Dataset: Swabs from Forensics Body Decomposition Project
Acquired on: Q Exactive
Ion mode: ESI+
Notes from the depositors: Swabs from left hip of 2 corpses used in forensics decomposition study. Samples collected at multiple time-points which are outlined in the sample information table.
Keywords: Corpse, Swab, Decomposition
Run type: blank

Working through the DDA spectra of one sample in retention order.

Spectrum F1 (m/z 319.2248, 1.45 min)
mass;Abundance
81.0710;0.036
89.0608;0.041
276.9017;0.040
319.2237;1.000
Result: The ion is C18H32NaO3+. Another ion of the same compound would help confirm this.
Fragment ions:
- m/z 81.0710 C6H9+
- m/z 319.2237 C18H32NaO3+ (precursor)

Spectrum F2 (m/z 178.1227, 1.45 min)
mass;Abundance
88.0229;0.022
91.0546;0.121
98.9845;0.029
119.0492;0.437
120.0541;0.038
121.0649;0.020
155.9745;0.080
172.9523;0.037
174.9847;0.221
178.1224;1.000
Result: The ion is C11H16NO+.
Fragment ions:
- m/z 91.0546 C7H7+
- m/z 119.0492 C8H7O+
- m/z 121.0649 C8H9O+
- m/z 178.1224 C11H16NO+ (precursor)

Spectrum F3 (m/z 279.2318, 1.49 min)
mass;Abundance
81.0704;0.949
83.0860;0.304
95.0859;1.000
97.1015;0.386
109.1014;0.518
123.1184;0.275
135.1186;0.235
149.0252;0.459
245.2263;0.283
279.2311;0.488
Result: The ion is C18H31O2+.
Fragment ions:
- m/z 81.0704 C6H9+
- m/z 83.0860 C6H11+
- m/z 95.0859 C7H11+
- m/z 97.1015 C7H13+
- m/z 109.1014 C8H13+
- m/z 123.1184 C9H15+
- m/z 279.2311 C18H31O2+ (precursor)

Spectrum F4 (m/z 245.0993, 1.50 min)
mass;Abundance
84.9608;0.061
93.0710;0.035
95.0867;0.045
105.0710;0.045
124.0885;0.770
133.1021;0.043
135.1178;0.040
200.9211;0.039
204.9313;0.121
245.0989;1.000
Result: Level 4: C15H17OS+.
Fragment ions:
- m/z 93.0710 C7H9+
- m/z 95.0867 C7H11+
- m/z 105.0710 C8H9+
- m/z 133.1021 C10H13+
- m/z 245.0989 C15H17OS+ (precursor)

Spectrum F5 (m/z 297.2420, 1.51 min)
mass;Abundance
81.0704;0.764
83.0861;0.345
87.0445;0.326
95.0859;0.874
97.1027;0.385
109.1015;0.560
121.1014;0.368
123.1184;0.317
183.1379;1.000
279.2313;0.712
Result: The ion is C18H33O3+.
Fragment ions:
- m/z 81.0704 C6H9+
- m/z 83.0861 C6H11+
- m/z 87.0445 C4H7O2+
- m/z 95.0859 C7H11+
- m/z 97.1027 C7H13+
- m/z 109.1015 C8H13+
- m/z 121.1014 C9H13+
- m/z 123.1184 C9H15+
- m/z 183.1379 C11H19O2+
- m/z 279.2313 C18H31O2+

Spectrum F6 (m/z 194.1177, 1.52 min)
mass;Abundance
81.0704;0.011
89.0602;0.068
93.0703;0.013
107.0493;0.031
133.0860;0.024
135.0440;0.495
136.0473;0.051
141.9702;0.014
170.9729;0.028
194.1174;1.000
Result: The ion is C11H16NO2+.
Fragment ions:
- m/z 107.0493 C7H7O+
- m/z 135.0440 C8H7O2+
- m/z 194.1174 C11H16NO2+ (precursor)

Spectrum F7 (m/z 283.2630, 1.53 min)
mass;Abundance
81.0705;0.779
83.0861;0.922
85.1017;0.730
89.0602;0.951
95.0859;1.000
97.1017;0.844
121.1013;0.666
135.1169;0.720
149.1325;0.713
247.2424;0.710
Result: The ion is C18H35O2+.
Fragment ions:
- m/z 81.0705 C6H9+
- m/z 83.0861 C6H11+
- m/z 85.1017 C6H13+
- m/z 95.0859 C7H11+
- m/z 97.1017 C7H13+
- m/z 121.1013 C9H13+
- m/z 135.1169 C10H15+
- m/z 149.1325 C11H17+
- m/z 247.2424 C18H31+

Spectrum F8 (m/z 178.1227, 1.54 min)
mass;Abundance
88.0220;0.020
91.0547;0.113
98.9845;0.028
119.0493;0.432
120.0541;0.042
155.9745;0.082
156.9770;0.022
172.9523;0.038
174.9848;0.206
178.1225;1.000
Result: The ion is C11H16NO+.
Fragment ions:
- m/z 91.0547 C7H7+
- m/z 119.0493 C8H7O+
- m/z 178.1225 C11H16NO+ (precursor)

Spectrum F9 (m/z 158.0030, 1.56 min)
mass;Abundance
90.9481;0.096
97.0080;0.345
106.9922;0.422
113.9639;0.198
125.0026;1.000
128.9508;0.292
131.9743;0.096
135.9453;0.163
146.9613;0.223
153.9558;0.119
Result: No confident match or formula.

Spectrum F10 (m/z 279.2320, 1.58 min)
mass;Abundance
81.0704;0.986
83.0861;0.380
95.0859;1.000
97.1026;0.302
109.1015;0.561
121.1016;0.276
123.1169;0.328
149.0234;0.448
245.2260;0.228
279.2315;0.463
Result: The ion is C18H31O2+.
Fragment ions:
- m/z 81.0704 C6H9+
- m/z 83.0861 C6H11+
- m/z 95.0859 C7H11+
- m/z 97.1026 C7H13+
- m/z 109.1015 C8H13+
- m/z 121.1016 C9H13+
- m/z 123.1169 C9H15+
- m/z 279.2315 C18H31O2+ (precursor)

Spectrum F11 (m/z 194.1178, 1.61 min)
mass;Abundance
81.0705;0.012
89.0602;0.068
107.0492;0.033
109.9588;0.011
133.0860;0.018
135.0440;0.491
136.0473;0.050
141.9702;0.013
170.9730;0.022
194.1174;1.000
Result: The ion is C11H16NO2+.
Fragment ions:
- m/z 107.0492 C7H7O+
- m/z 135.0440 C8H7O2+
- m/z 194.1174 C11H16NO2+ (precursor)

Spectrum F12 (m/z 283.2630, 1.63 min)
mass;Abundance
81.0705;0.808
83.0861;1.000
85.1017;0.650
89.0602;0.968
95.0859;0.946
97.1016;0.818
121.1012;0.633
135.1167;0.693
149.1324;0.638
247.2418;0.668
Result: The ion is C18H35O2+.
Fragment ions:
- m/z 81.0705 C6H9+
- m/z 83.0861 C6H11+
- m/z 85.1017 C6H13+
- m/z 95.0859 C7H11+
- m/z 97.1016 C7H13+
- m/z 121.1012 C9H13+
- m/z 135.1167 C10H15+
- m/z 149.1324 C11H17+
- m/z 247.2418 C18H31+

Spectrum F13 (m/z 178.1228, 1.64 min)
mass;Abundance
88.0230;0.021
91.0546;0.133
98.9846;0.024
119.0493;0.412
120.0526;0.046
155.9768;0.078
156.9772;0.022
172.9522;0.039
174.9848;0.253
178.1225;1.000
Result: The ion is C11H16NO+.
Fragment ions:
- m/z 91.0546 C7H7+
- m/z 119.0493 C8H7O+
- m/z 178.1225 C11H16NO+ (precursor)

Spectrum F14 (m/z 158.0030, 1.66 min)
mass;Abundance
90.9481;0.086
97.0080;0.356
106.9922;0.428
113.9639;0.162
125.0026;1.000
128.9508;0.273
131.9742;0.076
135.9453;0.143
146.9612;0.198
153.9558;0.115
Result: Unknown.

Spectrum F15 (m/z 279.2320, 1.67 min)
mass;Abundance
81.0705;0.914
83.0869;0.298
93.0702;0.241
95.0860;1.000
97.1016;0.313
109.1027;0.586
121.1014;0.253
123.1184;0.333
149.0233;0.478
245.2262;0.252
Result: The ion is C18H31O2+.
Fragment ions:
- m/z 81.0705 C6H9+
- m/z 83.0869 C6H11+
- m/z 93.0702 C7H9+
- m/z 95.0860 C7H11+
- m/z 97.1016 C7H13+
- m/z 109.1027 C8H13+
- m/z 121.1014 C9H13+
- m/z 123.1184 C9H15+

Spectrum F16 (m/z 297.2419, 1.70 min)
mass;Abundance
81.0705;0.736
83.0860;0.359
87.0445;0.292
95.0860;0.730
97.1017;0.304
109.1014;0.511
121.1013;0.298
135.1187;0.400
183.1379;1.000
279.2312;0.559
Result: The ion is C18H33O3+.
Fragment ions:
- m/z 81.0705 C6H9+
- m/z 83.0860 C6H11+
- m/z 87.0445 C4H7O2+
- m/z 95.0860 C7H11+
- m/z 97.1017 C7H13+
- m/z 109.1014 C8H13+
- m/z 121.1013 C9H13+
- m/z 183.1379 C11H19O2+
- m/z 279.2312 C18H31O2+

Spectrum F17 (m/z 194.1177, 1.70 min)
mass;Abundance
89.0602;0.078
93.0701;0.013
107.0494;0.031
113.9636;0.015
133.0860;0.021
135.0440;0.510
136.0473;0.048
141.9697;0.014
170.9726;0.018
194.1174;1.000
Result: The ion is C11H16NO2+.
Fragment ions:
- m/z 107.0494 C7H7O+
- m/z 135.0440 C8H7O2+
- m/z 194.1174 C11H16NO2+ (precursor)

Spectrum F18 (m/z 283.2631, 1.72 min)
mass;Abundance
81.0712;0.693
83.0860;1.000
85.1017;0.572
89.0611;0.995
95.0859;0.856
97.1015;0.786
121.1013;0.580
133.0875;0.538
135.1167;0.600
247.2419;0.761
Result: The ion is C18H35O2+.
Fragment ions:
- m/z 81.0712 C6H9+
- m/z 83.0860 C6H11+
- m/z 85.1017 C6H13+
- m/z 95.0859 C7H11+
- m/z 97.1015 C7H13+
- m/z 121.1013 C9H13+
- m/z 135.1167 C10H15+
- m/z 247.2419 C18H31+

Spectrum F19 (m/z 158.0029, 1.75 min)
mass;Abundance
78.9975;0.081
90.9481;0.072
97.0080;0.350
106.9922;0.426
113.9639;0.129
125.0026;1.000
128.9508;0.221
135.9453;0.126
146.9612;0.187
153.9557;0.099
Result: No confident match or formula.

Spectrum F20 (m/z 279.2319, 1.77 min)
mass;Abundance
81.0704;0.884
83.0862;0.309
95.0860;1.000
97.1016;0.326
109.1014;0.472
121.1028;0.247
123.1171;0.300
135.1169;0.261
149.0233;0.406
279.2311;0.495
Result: The ion is C18H31O2+.
Fragment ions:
- m/z 81.0704 C6H9+
- m/z 83.0862 C6H11+
- m/z 95.0860 C7H11+
- m/z 97.1016 C7H13+
- m/z 109.1014 C8H13+
- m/z 121.1028 C9H13+
- m/z 123.1171 C9H15+
- m/z 135.1169 C10H15+
- m/z 279.2311 C18H31O2+ (precursor)

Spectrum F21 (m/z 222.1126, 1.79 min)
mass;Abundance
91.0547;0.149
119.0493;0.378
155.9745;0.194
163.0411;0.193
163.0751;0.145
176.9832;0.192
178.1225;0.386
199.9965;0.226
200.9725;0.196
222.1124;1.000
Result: Ion C12H16NO3+, likely [M+H]+ of C12H15NO3; structure open.
Fragment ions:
- m/z 91.0547 C7H7+
- m/z 119.0493 C8H7O+
- m/z 163.0751 C10H11O2+
- m/z 178.1225 C11H16NO+
- m/z 222.1124 C12H16NO3+ (precursor)

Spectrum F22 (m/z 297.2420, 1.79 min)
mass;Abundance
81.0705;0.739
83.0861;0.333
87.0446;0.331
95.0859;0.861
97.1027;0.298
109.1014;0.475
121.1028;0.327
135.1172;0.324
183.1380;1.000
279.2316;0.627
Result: The ion is C18H33O3+.
Fragment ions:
- m/z 81.0705 C6H9+
- m/z 83.0861 C6H11+
- m/z 87.0446 C4H7O2+
- m/z 95.0859 C7H11+
- m/z 97.1027 C7H13+
- m/z 109.1014 C8H13+
- m/z 121.1028 C9H13+
- m/z 135.1172 C10H15+
- m/z 183.1380 C11H19O2+
- m/z 279.2316 C18H31O2+

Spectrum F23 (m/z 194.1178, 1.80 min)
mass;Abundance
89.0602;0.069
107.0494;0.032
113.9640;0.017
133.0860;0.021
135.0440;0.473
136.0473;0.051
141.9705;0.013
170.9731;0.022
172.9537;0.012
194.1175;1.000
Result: The ion is C11H16NO2+.
Fragment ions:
- m/z 107.0494 C7H7O+
- m/z 135.0440 C8H7O2+
- m/z 194.1175 C11H16NO2+ (precursor)

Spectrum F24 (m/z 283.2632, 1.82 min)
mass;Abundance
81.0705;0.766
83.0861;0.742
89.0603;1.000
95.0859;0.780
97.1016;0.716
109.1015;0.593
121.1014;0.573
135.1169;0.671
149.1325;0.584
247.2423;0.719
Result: The ion is C18H35O2+.
Fragment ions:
- m/z 81.0705 C6H9+
- m/z 83.0861 C6H11+
- m/z 95.0859 C7H11+
- m/z 97.1016 C7H13+
- m/z 109.1015 C8H13+
- m/z 121.1014 C9H13+
- m/z 135.1169 C10H15+
- m/z 149.1325 C11H17+
- m/z 247.2423 C18H31+

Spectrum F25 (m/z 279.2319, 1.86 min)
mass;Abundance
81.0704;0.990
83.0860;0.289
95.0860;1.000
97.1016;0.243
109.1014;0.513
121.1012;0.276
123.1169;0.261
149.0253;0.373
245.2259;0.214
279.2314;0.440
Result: The ion is C18H31O2+.
Fragment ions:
- m/z 81.0704 C6H9+
- m/z 83.0860 C6H11+
- m/z 95.0860 C7H11+
- m/z 97.1016 C7H13+
- m/z 109.1014 C8H13+
- m/z 121.1012 C9H13+
- m/z 123.1169 C9H15+
- m/z 279.2314 C18H31O2+ (precursor)

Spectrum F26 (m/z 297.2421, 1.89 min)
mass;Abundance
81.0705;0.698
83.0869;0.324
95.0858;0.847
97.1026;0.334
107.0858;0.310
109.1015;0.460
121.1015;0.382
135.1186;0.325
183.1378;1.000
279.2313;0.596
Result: The ion is C18H33O3+.
Fragment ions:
- m/z 81.0705 C6H9+
- m/z 83.0869 C6H11+
- m/z 95.0858 C7H11+
- m/z 97.1026 C7H13+
- m/z 107.0858 C8H11+
- m/z 109.1015 C8H13+
- m/z 121.1015 C9H13+
- m/z 183.1378 C11H19O2+
- m/z 279.2313 C18H31O2+

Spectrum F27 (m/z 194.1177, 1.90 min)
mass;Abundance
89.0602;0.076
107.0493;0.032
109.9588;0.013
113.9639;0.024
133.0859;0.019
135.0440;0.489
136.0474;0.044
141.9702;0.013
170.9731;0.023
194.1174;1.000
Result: The ion is C11H16NO2+.
Fragment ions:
- m/z 107.0493 C7H7O+
- m/z 135.0440 C8H7O2+
- m/z 194.1174 C11H16NO2+ (precursor)

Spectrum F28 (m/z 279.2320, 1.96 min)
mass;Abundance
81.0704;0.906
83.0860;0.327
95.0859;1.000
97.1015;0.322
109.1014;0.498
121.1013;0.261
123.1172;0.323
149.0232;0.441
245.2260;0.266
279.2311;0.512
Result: The ion is C18H31O2+.
Fragment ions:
- m/z 81.0704 C6H9+
- m/z 83.0860 C6H11+
- m/z 95.0859 C7H11+
- m/z 97.1015 C7H13+
- m/z 109.1014 C8H13+
- m/z 121.1013 C9H13+
- m/z 123.1172 C9H15+
- m/z 279.2311 C18H31O2+ (precursor)

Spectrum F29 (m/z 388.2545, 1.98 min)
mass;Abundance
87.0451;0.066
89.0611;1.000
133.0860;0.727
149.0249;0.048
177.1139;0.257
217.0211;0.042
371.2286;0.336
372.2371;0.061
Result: Best structure, with high confidence: Octaethylene glycol, OCCOCCOCCOCCOCCOCCOCCOCCO (C16H34O9, [M+NH4]+). Likely class: Organooxygen compounds.
Fragment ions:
- m/z 87.0451 C4H7O2+
- m/z 89.0611 C4H9O2+ (piece *CCOCCO)
- m/z 133.0860 C6H13O3+ (piece *CCOCCOCCO)
- m/z 149.0249 C8H5O3+
- m/z 177.1139 C8H17O4+ (piece *CCOCCOCCOCCO)
- m/z 371.2286 C16H35O9+
Possible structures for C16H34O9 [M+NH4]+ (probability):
- Octaethylene glycol, OCCOCCOCCOCCOCCOCCOCCOCCO: 91%
- none of these: 9%

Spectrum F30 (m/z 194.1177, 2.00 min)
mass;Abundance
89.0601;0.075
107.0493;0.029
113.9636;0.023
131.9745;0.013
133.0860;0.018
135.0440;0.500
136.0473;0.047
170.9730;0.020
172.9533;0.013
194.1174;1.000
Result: The ion is C11H16NO2+.
Fragment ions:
- m/z 107.0493 C7H7O+
- m/z 135.0440 C8H7O2+
- m/z 194.1174 C11H16NO2+ (precursor)

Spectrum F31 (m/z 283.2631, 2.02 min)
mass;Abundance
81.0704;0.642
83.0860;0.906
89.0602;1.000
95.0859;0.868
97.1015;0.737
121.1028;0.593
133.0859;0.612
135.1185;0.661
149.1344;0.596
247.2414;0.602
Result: The ion is C18H35O2+.
Fragment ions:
- m/z 81.0704 C6H9+
- m/z 83.0860 C6H11+
- m/z 95.0859 C7H11+
- m/z 97.1015 C7H13+
- m/z 121.1028 C9H13+
- m/z 135.1185 C10H15+
- m/z 247.2414 C18H31+

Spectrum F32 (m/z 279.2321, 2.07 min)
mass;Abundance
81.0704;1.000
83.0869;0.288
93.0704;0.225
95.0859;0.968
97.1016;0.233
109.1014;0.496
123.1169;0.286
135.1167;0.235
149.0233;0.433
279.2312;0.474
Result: The ion is C18H31O2+.
Fragment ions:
- m/z 81.0704 C6H9+
- m/z 83.0869 C6H11+
- m/z 93.0704 C7H9+
- m/z 95.0859 C7H11+
- m/z 97.1016 C7H13+
- m/z 109.1014 C8H13+
- m/z 123.1169 C9H15+
- m/z 135.1167 C10H15+
- m/z 279.2312 C18H31O2+ (precursor)

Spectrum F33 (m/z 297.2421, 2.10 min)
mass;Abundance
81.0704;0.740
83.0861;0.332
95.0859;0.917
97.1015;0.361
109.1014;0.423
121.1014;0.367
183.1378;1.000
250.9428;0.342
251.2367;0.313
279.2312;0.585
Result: The ion is C18H33O3+.
Fragment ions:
- m/z 81.0704 C6H9+
- m/z 83.0861 C6H11+
- m/z 95.0859 C7H11+
- m/z 97.1015 C7H13+
- m/z 109.1014 C8H13+
- m/z 121.1014 C9H13+
- m/z 183.1378 C11H19O2+
- m/z 251.2367 C17H31O+
- m/z 279.2312 C18H31O2+

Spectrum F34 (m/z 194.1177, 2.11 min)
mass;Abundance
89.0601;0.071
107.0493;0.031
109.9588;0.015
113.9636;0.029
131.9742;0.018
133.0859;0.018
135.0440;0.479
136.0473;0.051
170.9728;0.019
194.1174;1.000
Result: The ion is C11H16NO2+.
Fragment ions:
- m/z 107.0493 C7H7O+
- m/z 135.0440 C8H7O2+
- m/z 194.1174 C11H16NO2+ (precursor)

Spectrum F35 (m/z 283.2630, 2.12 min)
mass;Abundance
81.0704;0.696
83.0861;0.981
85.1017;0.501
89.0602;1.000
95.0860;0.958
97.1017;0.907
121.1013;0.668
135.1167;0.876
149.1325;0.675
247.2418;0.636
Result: The ion is C18H35O2+.
Fragment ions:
- m/z 81.0704 C6H9+
- m/z 83.0861 C6H11+
- m/z 85.1017 C6H13+
- m/z 95.0860 C7H11+
- m/z 97.1017 C7H13+
- m/z 121.1013 C9H13+
- m/z 135.1167 C10H15+
- m/z 149.1325 C11H17+
- m/z 247.2418 C18H31+

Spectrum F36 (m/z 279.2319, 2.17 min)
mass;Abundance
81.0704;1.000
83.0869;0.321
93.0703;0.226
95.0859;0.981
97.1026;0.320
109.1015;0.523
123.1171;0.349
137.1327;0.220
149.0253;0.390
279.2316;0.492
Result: The ion is C18H31O2+.
Fragment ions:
- m/z 81.0704 C6H9+
- m/z 83.0869 C6H11+
- m/z 93.0703 C7H9+
- m/z 95.0859 C7H11+
- m/z 97.1026 C7H13+
- m/z 109.1015 C8H13+
- m/z 123.1171 C9H15+
- m/z 137.1327 C10H17+
- m/z 279.2316 C18H31O2+ (precursor)

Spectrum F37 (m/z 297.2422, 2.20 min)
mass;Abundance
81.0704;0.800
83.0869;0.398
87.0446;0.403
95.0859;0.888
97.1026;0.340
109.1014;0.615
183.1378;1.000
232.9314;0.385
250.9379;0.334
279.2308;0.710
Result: The ion is C18H33O3+.
Fragment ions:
- m/z 81.0704 C6H9+
- m/z 83.0869 C6H11+
- m/z 87.0446 C4H7O2+
- m/z 95.0859 C7H11+
- m/z 97.1026 C7H13+
- m/z 109.1014 C8H13+
- m/z 183.1378 C11H19O2+
- m/z 279.2308 C18H31O2+

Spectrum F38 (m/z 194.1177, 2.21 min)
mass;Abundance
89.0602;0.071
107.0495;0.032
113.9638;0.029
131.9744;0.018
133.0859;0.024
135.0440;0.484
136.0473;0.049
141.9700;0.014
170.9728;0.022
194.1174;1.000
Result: The ion is C11H16NO2+.
Fragment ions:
- m/z 107.0495 C7H7O+
- m/z 135.0440 C8H7O2+
- m/z 194.1174 C11H16NO2+ (precursor)
